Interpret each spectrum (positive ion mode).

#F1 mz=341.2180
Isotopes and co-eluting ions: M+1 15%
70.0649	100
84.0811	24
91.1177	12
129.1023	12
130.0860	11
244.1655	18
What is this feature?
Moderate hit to prolylprolyllysine, NCCCCC(NC(=O)C1CCCN1C(=O)C1CCCN1)C(=O)O; C16H28N4O4 as [M+H]+. The formula is firmer than the structure. Belongs to Organic Polymers / Polypeptides. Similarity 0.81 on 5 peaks. Observed at 12.2 min. Energy setting: 50.
Peaks:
- 244.1655: C11H22N3O3+ (loss of C5H7NO)
- 130.0860: C6H12NO2+
- 129.1023: C6H13N2O+
- 84.0811: C5H10N+
- 70.0649: C4H8N+

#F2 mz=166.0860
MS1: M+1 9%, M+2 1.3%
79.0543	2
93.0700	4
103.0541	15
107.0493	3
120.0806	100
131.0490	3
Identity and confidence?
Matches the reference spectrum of Phenylalanine. Formula C9H11NO2, ion [M+H]+, structure NC(Cc1ccccc1)C(=O)O. (Carboxylic acids and derivatives). Observed at 12.3 min. Energy setting: 50.
Peaks:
- 131.0490: C9H7O+ (loss of H2O + NH3)
- 120.0806: C8H10N+ (loss of CH2O2)
- 107.0493: C7H7O+ (loss of C2H5NO)
- 103.0541: C8H7+ (loss of CH5NO2)
- 93.0700: C7H9+ (loss of C2H3NO2)
- 79.0543: C6H7+ (loss of C3H5NO2)

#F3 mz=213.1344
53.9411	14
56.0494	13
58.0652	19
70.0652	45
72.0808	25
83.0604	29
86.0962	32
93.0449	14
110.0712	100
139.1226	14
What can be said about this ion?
Ion C9H17N4O2+, likely [M+H]+ of C9H16N4O2; structure open. Class: Carboxylic acids and derivatives. Observed at 12.3 min. Energy setting: 50.
Candidates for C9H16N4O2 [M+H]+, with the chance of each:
- 13% 3-aminopropyl (2S)-2-amino-3-(1H-imidazol-5-yl)propanoate, NCCCOC(=O)C(N)Cc1cnc[nH]1
- 6% NC(Cc1cnc[nH]1)C(=O)NCCCO (in silico)
- 81% none of these
Peaks:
- 139.1226: C8H15N2+ (loss of CH2N2O2)
- 110.0712: C5H8N3+ (loss of C4H9NO2)
- 93.0449: C5H5N2+ (loss of C4H12N2O2)
- 86.0962: C5H12N+ (loss of C4H5N3O2)
- 83.0604: C4H7N2+ (loss of C5H10N2O2)
- 72.0808: C4H10N+ (loss of C5H7N3O2)
- 70.0652: C4H8N+ (loss of C5H9N3O2)
- 58.0652: C3H8N+ (loss of C6H9N3O2)
- 56.0494: C3H6N+ (loss of C6H11N3O2)

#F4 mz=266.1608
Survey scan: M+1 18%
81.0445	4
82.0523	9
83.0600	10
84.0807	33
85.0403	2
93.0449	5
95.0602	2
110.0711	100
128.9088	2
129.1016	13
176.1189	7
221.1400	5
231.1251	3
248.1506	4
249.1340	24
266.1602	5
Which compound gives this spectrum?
The ion is C12H20N5O2+. Class: Carboxylic acids and derivatives. Observed at 12.2 min. Energy setting: 50.
Peaks:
- 266.1602: C12H20N5O2+ (precursor)
- 249.1340: C12H17N4O2+ (loss of NH3)
- 248.1506: C12H18N5O+ (loss of H2O)
- 176.1189: C10H14N3+ (loss of C2H6N2O2)
- 129.1016: C6H13N2O+ (loss of C6H7N3O)
- 110.0711: C5H8N3+ (loss of C7H12N2O2)
- 93.0449: C5H5N2+ (loss of C7H15N3O2)
- 84.0807: C5H10N+ (loss of C7H10N4O2)
- 83.0600: C4H7N2+ (loss of C8H13N3O2)
- 81.0445: C4H5N2+ (loss of C8H15N3O2)

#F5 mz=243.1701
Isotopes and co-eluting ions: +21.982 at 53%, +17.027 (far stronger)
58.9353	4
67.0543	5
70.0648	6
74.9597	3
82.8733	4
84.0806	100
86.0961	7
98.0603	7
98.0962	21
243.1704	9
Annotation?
The ion is C12H23N2O3+. Observed at 12.2 min. Energy setting: 50.
Peaks:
- 243.1704: C12H23N2O3+ (precursor)
- 98.0962: C6H12N+ (loss of C6H11NO3)
- 98.0603: C5H8NO+ (loss of C7H15NO2)
- 86.0961: C5H12N+ (loss of C7H11NO3)
- 84.0806: C5H10N+ (loss of C7H13NO3)
- 70.0648: C4H8N+ (loss of C8H15NO3)
- 67.0543: C5H7+ (loss of C7H16N2O3)

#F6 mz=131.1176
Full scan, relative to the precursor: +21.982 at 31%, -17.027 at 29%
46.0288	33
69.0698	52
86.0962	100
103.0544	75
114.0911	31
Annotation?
Ion C6H15N2O+, likely [M+H]+ of C6H14N2O; structure open. Class: Carboxylic acids and derivatives. Observed at 12.3 min. Energy setting: 50.
Candidates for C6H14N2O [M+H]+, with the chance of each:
- 6% N-(5-aminopentyl)formamide, NCCCCCNC=O
- 5% N-(1-aminopentyl)formamide, CCCCC(N)NC=O
- 89% none of these
Peaks:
- 114.0911: C6H12NO+ (loss of NH3)
- 86.0962: C5H12N+ (loss of CH3NO)
- 69.0698: C5H9+ (loss of CH6N2O)
- 46.0288: CH4NO+ (loss of C5H11N)

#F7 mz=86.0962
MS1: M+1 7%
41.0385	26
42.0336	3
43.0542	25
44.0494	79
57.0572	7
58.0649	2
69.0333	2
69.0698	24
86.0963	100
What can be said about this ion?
The ion is C5H12N+. May be an in-source fragment. Observed at 12.2 min. Energy setting: 50.
Peaks:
- 86.0963: C5H12N+ (precursor)
- 69.0698: C5H9+ (loss of NH3)
- 44.0494: C2H6N+ (loss of C3H6)
- 43.0542: C3H7+ (loss of C2H5N)
- 42.0336: C2H4N+ (loss of C3H8)
- 41.0385: C3H5+ (loss of C2H7N)

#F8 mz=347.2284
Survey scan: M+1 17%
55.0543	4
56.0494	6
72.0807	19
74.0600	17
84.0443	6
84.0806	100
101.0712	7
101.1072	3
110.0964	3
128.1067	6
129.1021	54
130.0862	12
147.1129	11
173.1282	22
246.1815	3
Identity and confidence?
Ion C15H31N4O5+, likely [M+H]+ of C15H30N4O5; structure open. Class: Polypeptides. Observed at 12.3 min. Energy setting: 50.
Candidates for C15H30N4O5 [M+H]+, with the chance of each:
- 49% threonylvalyllysine, CC(C)C(NC(=O)C(N)C(C)O)C(=O)NC(CCCCN)C(=O)O
- 51% none of these
Peaks:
- 173.1282: C8H17N2O2+ (loss of C7H14N2O3)
- 147.1129: C6H15N2O2+
- 130.0862: C6H12NO2+
- 129.1021: C6H13N2O+
- 128.1067: C7H14NO+
- 101.0712: C4H9N2O+
- 84.0806: C5H10N+
- 84.0443: C4H6NO+
- 74.0600: C3H8NO+
- 72.0807: C4H10N+
- 56.0494: C3H6N+

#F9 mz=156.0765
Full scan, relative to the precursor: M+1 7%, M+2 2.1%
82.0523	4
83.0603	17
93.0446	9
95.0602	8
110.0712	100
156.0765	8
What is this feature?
histidine, C6H9N3O2, [M+H]+, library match (level 2). SMILES NC(Cc1cnc[nH]1)C(=O)O. Belongs to Carboxylic acids and derivatives. Observed at 12.3 min. Energy setting: 50.
Peaks:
- 156.0765: C6H10N3O2+ (precursor)
- 110.0712: C5H8N3+ histidine immonium
- 95.0602: C5H7N2+ (loss of CH3NO2)
- 93.0446: C5H5N2+ (loss of CH5NO2)
- 83.0603: C4H7N2+ (piece *Cc1cnc[nH]1)

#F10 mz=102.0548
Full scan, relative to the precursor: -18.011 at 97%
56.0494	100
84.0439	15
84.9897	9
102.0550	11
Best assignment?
The ion is C4H8NO2+. May be an in-source fragment. Observed at 12.3 min. Energy setting: 50.
Peaks:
- 102.0550: C4H8NO2+ (precursor)
- 84.0439: C4H6NO+ (loss of H2O)
- 56.0494: C3H6N+ (loss of CH2O2)

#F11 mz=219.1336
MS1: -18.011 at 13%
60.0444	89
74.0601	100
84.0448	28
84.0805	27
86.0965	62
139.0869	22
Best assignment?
The ion is C9H19N2O4+. Class: Carboxylic acids and derivatives. Observed at 12.3 min. Energy setting: 50.
Peaks:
- 139.0869: C7H11N2O+ (loss of C2H8O3)
- 86.0965: C5H12N+ (loss of C4H7NO4)
- 84.0805: C5H10N+ (loss of C4H9NO4)
- 84.0448: C4H6NO+ (loss of C5H13NO3)
- 74.0601: C3H8NO+ (loss of C6H11NO3)
- 60.0444: C2H6NO+ (loss of C7H13NO3)

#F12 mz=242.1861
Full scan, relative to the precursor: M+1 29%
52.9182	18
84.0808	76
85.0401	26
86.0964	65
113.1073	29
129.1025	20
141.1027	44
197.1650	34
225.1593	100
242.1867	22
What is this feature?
Ion C12H24N3O2+, likely [M+H]+ of C12H23N3O2; structure open. Observed at 12.3 min. Energy setting: 50.
Candidates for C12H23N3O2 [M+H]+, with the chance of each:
- 23% 3-(4-aminobutyl)-6-(2-methylpropyl)piperazine-2,5-dione, CC(C)CC1NC(=O)C(CCCCN)NC1=O
- 4% 3-(4-aminobutyl)-6-[(2S)-butan-2-yl]piperazine-2,5-dione, CCC(C)C1NC(=O)C(CCCCN)NC1=O (in silico)
- 73% none of these
Peaks:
- 242.1867: C12H24N3O2+ (precursor)
- 225.1593: C12H21N2O2+ (loss of NH3)
- 197.1650: C11H21N2O+ (loss of CH3NO)
- 141.1027: C7H13N2O+ (loss of C5H11NO)
- 129.1025: C6H13N2O+ (loss of C6H11NO)
- 113.1073: C6H13N2+ (loss of C6H11NO2)
- 86.0964: C5H12N+ (loss of C7H12N2O2)
- 85.0401: C3H5N2O+ (loss of C9H19NO)
- 84.0808: C5H10N+ (loss of C7H14N2O2)

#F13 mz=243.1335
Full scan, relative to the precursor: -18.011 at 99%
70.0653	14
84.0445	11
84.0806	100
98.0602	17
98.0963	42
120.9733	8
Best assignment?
The ion is C11H19N2O4+. Observed at 12.3 min. Energy setting: 50.
Peaks:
- 98.0963: C6H12N+ (loss of C5H7NO4)
- 98.0602: C5H8NO+ (loss of C6H11NO3)
- 84.0806: C5H10N+ (loss of C6H9NO4)
- 84.0445: C4H6NO+ (loss of C7H13NO3)
- 70.0653: C4H8N+ (loss of C7H11NO4)

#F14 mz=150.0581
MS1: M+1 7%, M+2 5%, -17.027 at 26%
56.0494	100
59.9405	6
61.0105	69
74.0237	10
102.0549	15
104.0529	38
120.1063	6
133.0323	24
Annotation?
Level 2: Methionine | C5H11NO2S | [M+H]+ | CSCCC(N)C(=O)O. (Organic acids and derivatives > Carboxylic acids and derivatives). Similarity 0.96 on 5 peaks. Observed at 12.2 min. Energy setting: 50.
Peaks:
- 133.0323: C5H9O2S+ (loss of NH3)
- 104.0529: C4H10NS+ (loss of CH2O2)
- 102.0549: C4H8NO2+ (loss of CH4S)
- 61.0105: C2H5S+ (loss of C3H7NO2)
- 56.0494: C3H6N+ (loss of C2H6O2S)

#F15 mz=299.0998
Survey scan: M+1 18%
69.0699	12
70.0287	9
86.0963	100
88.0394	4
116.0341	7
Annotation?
Ion C9H20N2O7P+, likely [M+H]+ of C9H19N2O7P; structure open. Class: Carboxylic acids and derivatives. Observed at 12.3 min. Energy setting: 50.
Candidates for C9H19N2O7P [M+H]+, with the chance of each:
- 19% CCC(C)C(N)C(=O)NC(COP(=O)(O)O)C(=O)O (in silico)
- 4% CC(C)CC(N)C(=O)NC(COP(=O)(O)O)C(=O)O (in silico)
- 77% none of these
Peaks:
- 116.0341: C4H6NO3+ (loss of C5H14NO4P)
- 88.0394: C3H6NO2+
- 86.0963: C5H12N+
- 70.0287: C3H4NO+
- 69.0699: C5H9+

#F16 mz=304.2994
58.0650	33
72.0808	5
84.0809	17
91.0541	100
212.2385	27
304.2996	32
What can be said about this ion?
[M]+ of C21H38N: Benzododecinium, CCCCCCCCCCCC[N+](C)(C)Cc1ccccc1, or an isomer much like it. Class: Benzene and substituted derivatives. Observed at 12.2 min. Energy setting: 50.
Candidates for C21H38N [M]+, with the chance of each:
- 96% Benzododecinium, CCCCCCCCCCCC[N+](C)(C)Cc1ccccc1
- 4% none of these
Peaks:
- 304.2996: C21H38N+ (precursor)
- 91.0541: C7H7+
- 84.0809: C5H10N+
- 72.0808: C4H10N+
- 58.0650: C3H8N+

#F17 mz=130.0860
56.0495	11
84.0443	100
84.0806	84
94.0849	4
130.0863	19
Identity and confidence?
The ion is C6H12NO2+. Class: Carboxylic acids and derivatives. May be an in-source fragment. Observed at 12.3 min. Energy setting: 50.
Peaks:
- 130.0863: C6H12NO2+ (precursor)
- 84.0806: C5H10N+ (loss of CH2O2)
- 84.0443: C4H6NO+ (loss of C2H6O)
- 56.0495: C3H6N+ (loss of C3H6O2)

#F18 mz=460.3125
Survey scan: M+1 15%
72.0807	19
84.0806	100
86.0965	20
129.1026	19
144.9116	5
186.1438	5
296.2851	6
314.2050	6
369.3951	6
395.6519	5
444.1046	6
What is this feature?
Ion C21H42N5O6+, likely [M+H]+ of C21H41N5O6; structure open. Observed at 12.2 min. Energy setting: 50.
Peaks:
- 129.1026: C6H13N2O+
- 86.0965: C5H12N+
- 84.0806: C5H10N+
- 72.0807: C4H10N+

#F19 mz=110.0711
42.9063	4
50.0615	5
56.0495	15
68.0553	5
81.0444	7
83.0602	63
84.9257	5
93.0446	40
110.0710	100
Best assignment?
The ion is C5H8N3+. May be an in-source fragment. Observed at 12.3 min. Energy setting: 50.
Peaks:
- 110.0710: C5H8N3+ (precursor)
- 93.0446: C5H5N2+ (loss of NH3)
- 83.0602: C4H7N2+ (loss of HCN)
- 81.0444: C4H5N2+ (loss of CH3N)
- 56.0495: C3H6N+ (loss of C2H2N2)

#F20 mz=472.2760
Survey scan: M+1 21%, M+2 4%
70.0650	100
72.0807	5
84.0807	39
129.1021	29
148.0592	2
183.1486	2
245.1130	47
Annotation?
The ion is C21H38N5O7+. Observed at 12.3 min. Energy setting: 50.
Peaks:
- 245.1130: C10H17N2O5+
- 129.1021: C6H13N2O+
- 84.0807: C5H10N+
- 72.0807: C4H10N+
- 70.0650: C4H8N+

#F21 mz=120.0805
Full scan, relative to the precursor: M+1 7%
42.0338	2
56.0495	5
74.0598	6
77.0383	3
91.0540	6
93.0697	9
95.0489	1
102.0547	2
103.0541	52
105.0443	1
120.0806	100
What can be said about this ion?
The ion is C8H10N+. May be an in-source fragment. Observed at 12.2 min. Energy setting: 50.
Peaks:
- 120.0806: C8H10N+ (precursor)
- 103.0541: C8H7+ (loss of NH3)
- 93.0697: C7H9+ (loss of HCN)
- 91.0540: C7H7+ (loss of CH3N)
- 77.0383: C6H5+ (loss of C2H5N)
- 56.0495: C3H6N+ (loss of C5H4)

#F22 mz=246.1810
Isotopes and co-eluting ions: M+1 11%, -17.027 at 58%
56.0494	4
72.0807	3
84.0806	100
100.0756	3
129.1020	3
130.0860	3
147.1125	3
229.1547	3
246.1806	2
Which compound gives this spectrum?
Ion C11H24N3O3+, likely [M+H]+ of C11H23N3O3; structure open. Class: Carboxylic acids and derivatives. Observed at 12.2 min. Energy setting: 50.
Candidates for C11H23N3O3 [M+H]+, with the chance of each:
- 30% Lysylvaline, CC(C)C(NC(=O)C(N)CCCCN)C(=O)O
- 5% Valyllysine, CC(C)C(N)C(=O)NC(CCCCN)C(=O)O
- 65% none of these
Peaks:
- 246.1806: C11H24N3O3+ (precursor)
- 84.0806: C5H10N+ (loss of C6H14N2O3)

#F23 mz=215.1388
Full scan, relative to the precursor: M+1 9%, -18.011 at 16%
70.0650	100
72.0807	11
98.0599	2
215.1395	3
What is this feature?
The ion is C10H19N2O3+. Class: Carboxylic acids and derivatives. May be an in-source fragment. Observed at 12.3 min. Energy setting: 50.
Peaks:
- 215.1395: C10H19N2O3+ (precursor)
- 72.0807: C4H10N+ (loss of C6H9NO3)
- 70.0650: C4H8N+ (loss of C6H11NO3)

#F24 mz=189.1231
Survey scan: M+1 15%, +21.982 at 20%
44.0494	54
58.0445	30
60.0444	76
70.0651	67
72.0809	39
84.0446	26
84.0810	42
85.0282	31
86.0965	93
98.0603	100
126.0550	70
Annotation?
The ion is C8H17N2O3+. Class: Carboxylic acids and derivatives. May be an in-source fragment. Observed at 12.3 min. Energy setting: 50.
Peaks:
- 126.0550: C6H8NO2+ (loss of C2H9NO)
- 98.0603: C5H8NO+ (loss of C3H9NO2)
- 86.0965: C5H12N+ (loss of C3H5NO3)
- 85.0282: C4H5O2+ (loss of C4H12N2O)
- 84.0810: C5H10N+ (loss of C3H7NO3)
- 84.0446: C4H6NO+ (loss of C4H11NO2)
- 72.0809: C4H10N+ (loss of C4H7NO3)
- 70.0651: C4H8N+ (loss of C4H9NO3)
- 60.0444: C2H6NO+ (loss of C6H11NO2)
- 44.0494: C2H6N+ (loss of C6H11NO3)

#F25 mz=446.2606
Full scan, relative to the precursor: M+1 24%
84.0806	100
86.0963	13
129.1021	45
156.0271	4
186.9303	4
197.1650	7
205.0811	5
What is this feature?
Ion C19H36N5O7+, likely [M+H]+ of C19H35N5O7; structure open. Observed at 12.2 min. Energy setting: 50.
Peaks:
- 205.0811: C7H13N2O5+
- 197.1650: C11H21N2O+
- 129.1021: C6H13N2O+
- 86.0963: C5H12N+
- 84.0806: C5H10N+

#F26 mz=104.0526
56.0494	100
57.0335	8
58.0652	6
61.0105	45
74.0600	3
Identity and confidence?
The ion is C4H10NS+. May be an in-source fragment. Observed at 12.2 min. Energy setting: 50.
Peaks:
- 61.0105: C2H5S+ (loss of C2H5N)
- 58.0652: C3H8N+ (loss of CH2S)
- 56.0494: C3H6N+ (loss of CH4S)

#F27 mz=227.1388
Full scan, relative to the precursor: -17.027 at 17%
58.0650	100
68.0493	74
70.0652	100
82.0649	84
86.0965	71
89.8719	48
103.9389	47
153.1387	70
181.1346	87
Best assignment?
Ion C11H19N2O3+, likely [M+H]+ of C11H18N2O3; structure open. Class: Carboxylic acids and derivatives. Observed at 12.2 min. Energy setting: 50.
Candidates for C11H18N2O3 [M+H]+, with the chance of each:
- 12% cyclo(L-Leu-L-4-Hyp), CC(C)CC1NC(=O)C2CC(O)CN2C1=O
- 10% CC(C)CC1NC(=O)C2C(O)CCN2C1=O
- 7% CCC(C)C1NC(=O)C2C(O)CCN2C1=O
- 4% CCC(C)C1NC(=O)C2CCC(O)N2C1=O
- 4% Staphyloamide A, CCC(C)C1NC(=O)C2(O)CCCN2C1=O
- 63% none of these
Peaks:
- 153.1387: C9H17N2+ (loss of C2H2O3)
- 86.0965: C5H12N+ (loss of C6H7NO3)
- 82.0649: C5H8N+ (loss of C6H11NO3)
- 70.0652: C4H8N+ (loss of C7H11NO3)
- 68.0493: C4H6N+ (loss of C7H13NO3)
- 58.0650: C3H8N+ (loss of C8H11NO3)

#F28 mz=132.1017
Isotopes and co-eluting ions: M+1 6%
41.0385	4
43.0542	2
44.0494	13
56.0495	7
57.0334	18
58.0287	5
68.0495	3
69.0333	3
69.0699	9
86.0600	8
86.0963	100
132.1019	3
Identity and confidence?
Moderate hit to Leucine, CC(C)CC(N)C(=O)O; C6H13NO2 as [M+H]+. The formula is firmer than the structure. The spectrum does not separate it from Norleucine (CCCCC(N)C(=O)O). Class: Carboxylic acids and derivatives. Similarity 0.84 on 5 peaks. Observed at 12.3 min. Energy setting: 50.
Peaks:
- 132.1019: C6H14NO2+ (precursor)
- 86.0963: C5H12N+ (loss of CH2O2)
- 69.0699: C5H9+ (loss of CH5NO2)
- 44.0494: C2H6N+ (loss of C4H8O2)
- 43.0542: C3H7+ (loss of C3H7NO2)
- 41.0385: C3H5+ (loss of C3H9NO2)

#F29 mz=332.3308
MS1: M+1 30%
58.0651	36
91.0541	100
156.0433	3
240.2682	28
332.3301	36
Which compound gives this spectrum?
[M]+ of C23H42N: Benzyl-dimethyl-tetradecylammonium, CCCCCCCCCCCCCC[N+](C)(C)Cc1ccccc1, or an isomer much like it. Class: Benzene and substituted derivatives. Observed at 12.3 min. Energy setting: 50.
Candidates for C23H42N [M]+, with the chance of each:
- 97% Benzyl-dimethyl-tetradecylammonium, CCCCCCCCCCCCCC[N+](C)(C)Cc1ccccc1
- 3% none of these
Peaks:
- 332.3301: C23H42N+ (precursor)
- 240.2682: C16H34N+ (loss of C7H8)
- 91.0541: C7H7+
- 58.0651: C3H8N+

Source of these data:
Organism or sample type: Escherichia coli
Instrument: Thermo Orbitrap Exploris 240
Time: 4 h
Dose: 4x MIC
Strain: clinical isolate
Material: culture supernatant
Project: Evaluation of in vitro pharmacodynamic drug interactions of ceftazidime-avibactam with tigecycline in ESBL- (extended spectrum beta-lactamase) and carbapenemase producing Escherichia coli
